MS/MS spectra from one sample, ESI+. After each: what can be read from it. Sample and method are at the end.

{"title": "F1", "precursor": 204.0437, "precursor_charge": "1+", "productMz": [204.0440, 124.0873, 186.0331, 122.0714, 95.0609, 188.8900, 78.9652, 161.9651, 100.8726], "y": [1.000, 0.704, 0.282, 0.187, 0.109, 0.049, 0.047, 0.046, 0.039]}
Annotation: Composition C6H10N3O3S+; not identified further. (p = 0.99). RT 4.9 min.
Peak formulas, by exact mass: m/z 95.0609 C5H7N2+ | m/z 122.0714 C6H8N3+ loss of H2O3S | m/z 124.0873 C6H10N3+ loss of SO3 | m/z 186.0331 C6H8N3O2S+ loss of H2O | m/z 204.0440 C6H10N3O3S+ precursor

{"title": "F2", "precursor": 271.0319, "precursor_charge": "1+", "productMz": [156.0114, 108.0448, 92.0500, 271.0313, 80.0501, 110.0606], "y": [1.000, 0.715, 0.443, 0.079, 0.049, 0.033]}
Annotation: sulfamethizole, C9H10N4O2S2, [M+H]+, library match (level 2). SMILES Cc1nnc(NS(=O)(=O)c2ccc(N)cc2)s1. RT 5.3 min.
Peak formulas, by exact mass: m/z 92.0500 C6H6N+ (*c1ccc(N)cc1) | m/z 108.0448 C6H6NO+ | m/z 110.0606 C6H8NO+ | m/z 156.0114 C6H6NO2S+ (*S(=O)(=O)c1ccc(N)cc1) | m/z 271.0313 C9H11N4O2S2+ precursor

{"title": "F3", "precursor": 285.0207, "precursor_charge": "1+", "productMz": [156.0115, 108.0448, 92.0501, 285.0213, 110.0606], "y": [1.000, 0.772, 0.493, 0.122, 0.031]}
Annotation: Level 2: Sulfachloropyridazine | C10H9ClN4O2S | [M+H]+ | Nc1ccc(S(=O)(=O)Nc2ccc(Cl)nn2)cc1. RT 5.4 min.
Peak formulas, by exact mass: m/z 92.0501 C6H6N+ (*c1ccc(N)cc1) | m/z 108.0448 C6H6NO+ | m/z 110.0606 C6H8NO+ | m/z 156.0115 C6H6NO2S+ (*S(=O)(=O)c1ccc(N)cc1) | m/z 285.0213 C10H10ClN4O2S+ precursor

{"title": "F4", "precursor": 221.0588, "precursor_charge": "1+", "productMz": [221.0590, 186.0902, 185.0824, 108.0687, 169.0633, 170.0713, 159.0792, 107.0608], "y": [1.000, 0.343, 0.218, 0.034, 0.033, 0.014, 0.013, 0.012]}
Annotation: Likely formula C10H9ClN4 ([M+H]+, ion C10H10ClN4+). (p = 0.98). RT 5.6 min.
Peak formulas, by exact mass: m/z 170.0713 C10H8N3+ loss of H2ClN | m/z 185.0824 C10H9N4+ loss of HCl | m/z 186.0902 C10H10N4+• | m/z 221.0590 C10H10ClN4+ precursor
Possible structures for C10H9ClN4 [M+H]+ (probability): 4-N-(6-chloropyridazin-3-yl)benzene-1,4-diamine, Nc1ccc(Nc2ccc(Cl)nn2)cc1, p=0.29 | 4-N-(5-chloropyrimidin-2-yl)benzene-1,4-diamine, Nc1ccc(Nc2ncc(Cl)cn2)cc1, p=0.04 | Nc1ccc(Nc2nccc(Cl)n2)cc1 (in silico), p=0.03 | not listed, p=0.64

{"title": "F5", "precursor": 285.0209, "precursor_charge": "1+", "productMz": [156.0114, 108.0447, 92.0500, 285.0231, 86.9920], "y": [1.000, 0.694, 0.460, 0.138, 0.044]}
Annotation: [M+H]+ of C10H9ClN4O2S: Sulfachloropyridazine, Nc1ccc(S(=O)(=O)Nc2ccc(Cl)nn2)cc1. (p = 0.90). RT 5.9 min.
Peak formulas, by exact mass: m/z 92.0500 C6H6N+ (*c1ccc(N)cc1) | m/z 108.0447 C6H6NO+ | m/z 156.0114 C6H6NO2S+ (*S(=O)(=O)c1ccc(N)cc1) | m/z 285.0231 C10H10ClN4O2S+ precursor
Possible structures for C10H9ClN4O2S [M+H]+ (probability): Sulfachloropyridazine, Nc1ccc(S(=O)(=O)Nc2ccc(Cl)nn2)cc1, p=0.90 | Sulfaclozine, Nc1ccc(S(=O)(=O)Nc2cncc(Cl)n2)cc1, p=0.04 | not listed, p=0.06

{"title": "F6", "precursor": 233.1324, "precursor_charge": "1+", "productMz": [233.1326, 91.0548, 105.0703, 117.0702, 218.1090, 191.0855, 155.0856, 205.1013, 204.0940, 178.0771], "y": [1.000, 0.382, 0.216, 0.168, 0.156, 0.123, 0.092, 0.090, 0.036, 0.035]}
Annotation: Composition C18H17+; not identified further. (p = 1.00). RT 6.1 min.
Peak formulas, by exact mass: m/z 91.0548 C7H7+ | m/z 105.0703 C8H9+ | m/z 117.0702 C9H9+ | m/z 155.0856 C12H11+ loss of C6H6 | m/z 191.0855 C15H11+ loss of C3H6 | m/z 205.1013 C16H13+ loss of C2H4 | m/z 218.1090 C17H14+• | m/z 233.1326 C18H17+ precursor

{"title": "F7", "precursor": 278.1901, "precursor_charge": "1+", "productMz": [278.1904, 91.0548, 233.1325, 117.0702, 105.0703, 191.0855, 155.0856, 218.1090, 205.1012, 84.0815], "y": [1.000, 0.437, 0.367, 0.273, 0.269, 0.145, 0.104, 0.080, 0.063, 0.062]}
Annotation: Amitriptyline, C20H23N, [M+H]+, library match (level 2). SMILES N(C)(C)CCC=C1c2ccccc2CCc2ccccc21. RT 6.3 min.
Peak formulas, by exact mass: m/z 84.0815 C5H10N+ | m/z 91.0548 C7H7+ benzyl/tropylium | m/z 105.0703 C8H9+ | m/z 117.0702 C9H9+ | m/z 155.0856 C12H11+ | m/z 191.0855 C15H11+ loss of C5H13N | m/z 205.1012 C16H13+ (*C=C1c2ccccc2CCc2ccccc21) | m/z 218.1090 C17H14+• | m/z 233.1325 C18H17+ loss of C2H7N | m/z 278.1904 C20H24N+ precursor

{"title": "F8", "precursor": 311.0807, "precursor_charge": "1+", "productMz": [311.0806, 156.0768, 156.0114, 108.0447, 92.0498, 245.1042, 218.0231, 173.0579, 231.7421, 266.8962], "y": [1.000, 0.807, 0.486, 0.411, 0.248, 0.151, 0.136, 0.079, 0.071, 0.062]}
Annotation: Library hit: Sulfadimethoxine; C12H14N4O4S; [M+H]+; COc1cc(NS(=O)(=O)c2ccc(N)cc2)nc(OC)n1. The isomer Sulfadoxine (COc1ncnc(NS(=O)(=O)c2ccc(N)cc2)c1OC) fits about as well. RT 6.5 min.
Peak formulas, by exact mass: m/z 92.0498 C6H6N+ | m/z 108.0447 C6H6NO+ | m/z 156.0114 C6H6NO2S+ | m/z 156.0768 C6H10N3O2+ | m/z 218.0231 C6H8N3O4S+ loss of C6H7N | m/z 245.1042 C12H13N4O2+ loss of H2O2S | m/z 311.0806 C12H15N4O4S+ precursor

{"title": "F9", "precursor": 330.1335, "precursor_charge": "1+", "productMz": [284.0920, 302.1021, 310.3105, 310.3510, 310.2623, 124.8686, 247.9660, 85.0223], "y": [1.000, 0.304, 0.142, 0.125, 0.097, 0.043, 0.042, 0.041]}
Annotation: Composition C18H20NO5+; not identified further. (p = 0.92). RT 6.8 min.
Peak formulas, by exact mass: m/z 284.0920 C16H14NO4+ loss of C2H6O | m/z 302.1021 C16H16NO5+ loss of C2H4

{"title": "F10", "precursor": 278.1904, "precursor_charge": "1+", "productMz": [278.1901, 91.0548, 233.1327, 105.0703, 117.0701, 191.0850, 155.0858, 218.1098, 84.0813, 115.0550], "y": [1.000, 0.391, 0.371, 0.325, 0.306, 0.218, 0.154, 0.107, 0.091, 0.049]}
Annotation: Composition C20H24N+; not identified further. (p = 1.00). RT 7.2 min.
Peak formulas, by exact mass: m/z 84.0813 C5H10N+ | m/z 91.0548 C7H7+ | m/z 105.0703 C8H9+ | m/z 115.0550 C9H7+ | m/z 117.0701 C9H9+ | m/z 155.0858 C12H11+ | m/z 191.0850 C15H11+ loss of C5H13N | m/z 218.1098 C17H14+• | m/z 233.1327 C18H17+ loss of C2H7N | m/z 278.1901 C20H24N+ precursor

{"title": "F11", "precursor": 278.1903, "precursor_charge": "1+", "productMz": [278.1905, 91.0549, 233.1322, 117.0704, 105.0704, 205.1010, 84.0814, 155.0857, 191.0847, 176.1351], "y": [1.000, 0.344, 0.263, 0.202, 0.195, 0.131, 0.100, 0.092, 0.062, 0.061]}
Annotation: C20H23N, seen as [M+H]+. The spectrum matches Amitriptyline, C1(=CCCN(C)C)c2ccccc2CCc2ccccc21 (MSI level 2). RT 7.5 min.
Peak formulas, by exact mass: m/z 84.0814 C5H10N+ | m/z 91.0549 C7H7+ benzyl/tropylium | m/z 105.0704 C8H9+ | m/z 117.0704 C9H9+ | m/z 155.0857 C12H11+ | m/z 205.1010 C16H13+ (*C=C1c2ccccc2CCc2ccccc21) | m/z 233.1322 C18H17+ loss of C2H7N | m/z 278.1905 C20H24N+ precursor

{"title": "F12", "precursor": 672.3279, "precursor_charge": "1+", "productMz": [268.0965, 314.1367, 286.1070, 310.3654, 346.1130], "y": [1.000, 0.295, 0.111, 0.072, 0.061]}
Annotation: No annotation. RT 7.6 min.

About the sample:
MS platform: Q Exactive
Run type: pooled QC
Dataset: Iron titration into siderophore standards - negative ionization
Keywords: siderophore, negative ionization mode, iron-binding, metal-binding
Repository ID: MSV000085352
